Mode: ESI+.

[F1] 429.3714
picco 95.087: 1
picco 109.103: 1
picco 159.114: 1
picco 161.133: 1 C12H17+
picco 173.131: 1 C13H17+
picco 175.113: 2
picco 176.116: 1
picco 177.128: 1 C12H17O+
picco 200.154: 1
picco 226.952: 1
picco 247.164: 1
picco 297.257: 1 C22H33+
picco 313.257: 1
picco 331.298: 1 C23H39O+ (loss of C6H10O)
picco 352.307: 1
picco 365.321: 1 C27H41+ (loss of C2H8O2)
picco 393.349: 3 C29H45+ (loss of 2 H2O)
picco 394.361: 1 C29H46+•
picco 411.360: 7 C29H47O+ (loss of H2O)
picco 412.361: 1
picco 427.309: 1
picco 429.373: 100 C29H49O2+ precursor
Interpretation: Ion formula C29H49O2+; adduct and structure open. Elutes at 8.9 min.

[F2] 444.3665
picco 95.087: 11
picco 97.063: 28
picco 97.103: 5
picco 115.081: 9
picco 123.117: 7 C9H15+
picco 125.059: 44 C7H9O2+
picco 143.071: 100 C7H11O3+
picco 149.133: 8 C11H17+
picco 177.165: 7
picco 267.270: 15 C18H35O+
picco 267.324: 5
picco 285.277: 6 C18H37O2+
picco 329.283: 5 C23H37O+
picco 333.260: 6
picco 409.334: 25
picco 410.336: 11
picco 425.328: 7
picco 427.344: 92 C25H47O5+ (loss of NH3)
picco 428.347: 36
picco 429.344: 6
picco 442.378: 12
picco 444.367: 39 C25H50NO5+ precursor
Interpretation: Ion C25H50NO5+, likely [M+NH4]+ of C25H46O5; structure open. Class: Fatty Acyls. Elutes at 8.5 min.

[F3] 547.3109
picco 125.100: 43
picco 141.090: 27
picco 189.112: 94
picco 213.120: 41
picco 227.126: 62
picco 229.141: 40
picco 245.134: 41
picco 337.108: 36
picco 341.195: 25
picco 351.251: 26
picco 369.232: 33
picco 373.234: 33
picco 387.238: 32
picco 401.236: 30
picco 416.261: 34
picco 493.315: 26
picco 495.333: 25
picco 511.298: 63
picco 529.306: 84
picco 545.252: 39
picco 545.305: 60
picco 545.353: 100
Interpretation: Unknown. Elutes at 5.0 min.

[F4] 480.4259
picco 89.059: 3
picco 99.081: 4 C6H11O+
picco 123.118: 3
picco 128.151: 2
picco 133.086: 14
picco 169.150: 3
picco 177.112: 6
picco 193.092: 2
picco 193.123: 3
picco 223.134: 3
picco 239.148: 11 C10H23O6+
picco 311.310: 3
picco 357.334: 3
picco 445.365: 4
picco 461.354: 5
picco 463.399: 100 C26H55O6+ (loss of NH3)
picco 464.405: 31
picco 465.338: 5
picco 465.416: 6
picco 477.349: 6
picco 478.298: 3
picco 480.428: 30 C26H58NO6+ precursor
Interpretation: Ion C26H58NO6+, likely [M+NH4]+ of C26H54O6; structure open. Elutes at 8.3 min.
Ranked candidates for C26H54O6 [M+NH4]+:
  2-[2-[2-[2-(2-hexadecoxyethoxy)ethoxy]ethoxy]ethoxy]ethanol, CCCCCCCCCCCCCCCCOCCOCCOCCOCCOCCO: 46%
  none of these: 54%

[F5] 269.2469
picco 85.100: 14
picco 95.082: 18
picco 107.087: 14 C8H11+
picco 109.102: 16 C8H13+
picco 113.132: 11 C8H17+
picco 121.102: 23
picco 125.095: 14 C8H13O+
picco 127.148: 11 C9H19+
picco 141.167: 10
picco 143.107: 14 C8H15O2+
picco 149.130: 27
picco 153.125: 30
picco 163.150: 18
picco 171.147: 13
picco 177.163: 12
picco 199.168: 22 C12H23O2+ (loss of C5H10)
picco 207.129: 11
picco 233.226: 63 C17H29+ (loss of 2 H2O)
picco 251.237: 100 C17H31O+ (loss of H2O)
picco 252.247: 10
picco 267.151: 13
picco 269.250: 32 C17H33O2+ precursor
Interpretation: Ion formula C17H33O2+; adduct and structure open. Elutes at 7.8 min.

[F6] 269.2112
picco 97.063: 9
picco 97.100: 25 C7H13+
picco 98.103: 9
picco 109.101: 15 C8H13+
picco 111.079: 13
picco 121.104: 12
picco 123.117: 24 C9H15+
picco 131.086: 8 C10H11+
picco 133.107: 13
picco 135.117: 17 C10H15+
picco 135.137: 12
picco 145.098: 15
picco 155.142: 12 C10H19O+
picco 181.119: 10
picco 187.142: 9
picco 205.194: 100 C15H25+ (loss of CH2O2 + H2O)
picco 207.209: 8 C15H27+ (loss of CH2O3)
picco 215.181: 32
picco 233.187: 27
picco 234.191: 11
picco 235.207: 11
picco 251.199: 34 C16H27O2+ (loss of H2O)
Interpretation: Ion formula C16H29O3+; adduct and structure open. Elutes at 6.2 min.

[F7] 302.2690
picco 96.089: 3
picco 109.100: 5 C8H13+
picco 113.060: 8 C6H9O2+
picco 137.057: 5
picco 183.178: 5
picco 184.177: 4
picco 187.062: 3
picco 226.218: 15
picco 227.071: 3
picco 227.221: 7
picco 236.238: 18 C16H30N+ (loss of CH6O3)
picco 248.237: 5 C17H30N+ (loss of 3 H2O)
picco 264.233: 6
picco 266.249: 100 C17H32NO+ (loss of 2 H2O)
picco 267.196: 3
picco 267.254: 22
picco 268.252: 4
picco 284.224: 3
picco 284.258: 23 C17H34NO2+ (loss of H2O)
picco 285.205: 3
picco 285.267: 4
picco 302.268: 19 C17H36NO3+ precursor
Interpretation: Ion C17H36NO3+, likely [M+H]+ of C17H35NO3; structure open. Elutes at 4.7 min.
Ranked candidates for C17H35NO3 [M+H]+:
  2-(hydroxymethyl)-6-undecylpiperidine-3,4-diol, CCCCCCCCCCCC1CC(O)C(O)C(CO)N1: 7%
  2-dodecyl-5-(hydroxymethyl)pyrrolidine-3,4-diol, CCCCCCCCCCCCC1NC(CO)C(O)C1O: 6%
  none of these: 87%

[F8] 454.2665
picco 89.060: 4 C4H9O2+
picco 101.059: 3 C5H9O2+
picco 127.076: 3 C7H11O2+
picco 133.085: 10 C6H13O3+
picco 155.070: 21 C8H11O3+
picco 173.081: 41 C8H13O4+
picco 174.086: 4
picco 177.109: 3
picco 217.107: 19 C10H17O5+
picco 218.112: 3
picco 239.089: 4 C12H15O5+
picco 243.122: 3 C12H19O5+
picco 261.135: 21 C12H21O6+
picco 305.162: 10 C17H23NO4+•
picco 349.187: 4 C16H29O8+
picco 435.252: 5
picco 437.238: 19 C20H37O10+ (loss of NH3)
picco 437.278: 4
picco 438.246: 7
picco 451.264: 4
picco 452.277: 10
picco 454.267: 100 C20H40NO10+ precursor
Interpretation: Ion formula C20H40NO10+; adduct and structure open. Class: Carboxylic acids and derivatives. Elutes at 3.6 min.

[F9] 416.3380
picco 95.087: 14
picco 97.063: 37 C6H9O+
picco 115.074: 23 C6H11O2+
picco 125.059: 95 C7H9O2+
picco 143.070: 85 C7H11O3+
picco 149.022: 13
picco 161.082: 15 C10H11NO+•
picco 239.235: 25 C16H31O+
picco 240.243: 27
picco 267.267: 13 C18H35O+
picco 351.240: 12
picco 381.299: 51 C23H41O4+ (loss of H2O + NH3)
picco 382.308: 21
picco 383.315: 23
picco 383.342: 12
picco 396.423: 23
picco 397.428: 16
picco 399.311: 100 C23H43O5+ (loss of NH3)
picco 400.308: 35 C22H42NO5+ (loss of CH4)
picco 414.432: 50
picco 414.488: 11
picco 416.339: 25 C23H46NO5+ precursor
Interpretation: Ion formula C23H46NO5+; adduct and structure open. Elutes at 8.0 min.

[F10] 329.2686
picco 95.086: 6 C7H11+
picco 97.064: 5 C6H9O+
picco 97.101: 6 C7H13+
picco 103.041: 4
picco 107.085: 4
picco 109.101: 7 C8H13+
picco 111.081: 6 C7H11O+
picco 121.101: 14 C9H13+
picco 123.117: 9 C9H15+
picco 135.116: 23 C10H15+
picco 137.131: 11 C10H17+
picco 149.133: 13 C11H17+
picco 163.147: 5 C12H19+
picco 219.211: 59 C16H27+
picco 220.216: 12
picco 237.221: 100 C16H29O+ (loss of C3H8O3)
picco 238.225: 20
picco 255.231: 28 C16H31O2+ (loss of C3H6O2)
picco 256.235: 7
picco 311.258: 38 C19H35O3+ (loss of H2O)
picco 312.262: 8
picco 329.270: 45 C19H37O4+ precursor
Interpretation: Ion formula C19H37O4+; adduct and structure open. Elutes at 7.0 min.

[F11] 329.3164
picco 99.077: 4
picco 105.031: 4
picco 121.100: 4
picco 135.116: 4
picco 138.132: 4
picco 139.110: 4
picco 149.091: 4
picco 152.118: 4
picco 155.101: 4
picco 163.115: 4
picco 165.170: 5
picco 173.114: 7
picco 195.137: 11
picco 268.263: 100 C17H34NO+ (loss of C2H7NO)
picco 269.267: 17
picco 277.220: 8
picco 293.216: 11
picco 295.225: 15
picco 296.231: 3
picco 311.249: 4
picco 327.346: 5
picco 329.319: 45 C19H41N2O2+ precursor
Interpretation: Ion C19H41N2O2+, likely [M+H]+ of C19H40N2O2; structure open. Elutes at 5.5 min.
Ranked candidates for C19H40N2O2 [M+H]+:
  N,N-dimethyl-3-(tetradecanoylamino)propan-1-amine oxide, CCCCCCCCCCCCCC(=O)NCCC[N+](C)(C)[O-]: 30%
  6-(2-hydroxyethylamino)-N-undecylhexanamide, CCCCCCCCCCCNC(=O)CCCCCNCCO: 4%
  none of these: 66%

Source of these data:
Source given for the study: Homo sapiens
MS platform: maXis
Preparation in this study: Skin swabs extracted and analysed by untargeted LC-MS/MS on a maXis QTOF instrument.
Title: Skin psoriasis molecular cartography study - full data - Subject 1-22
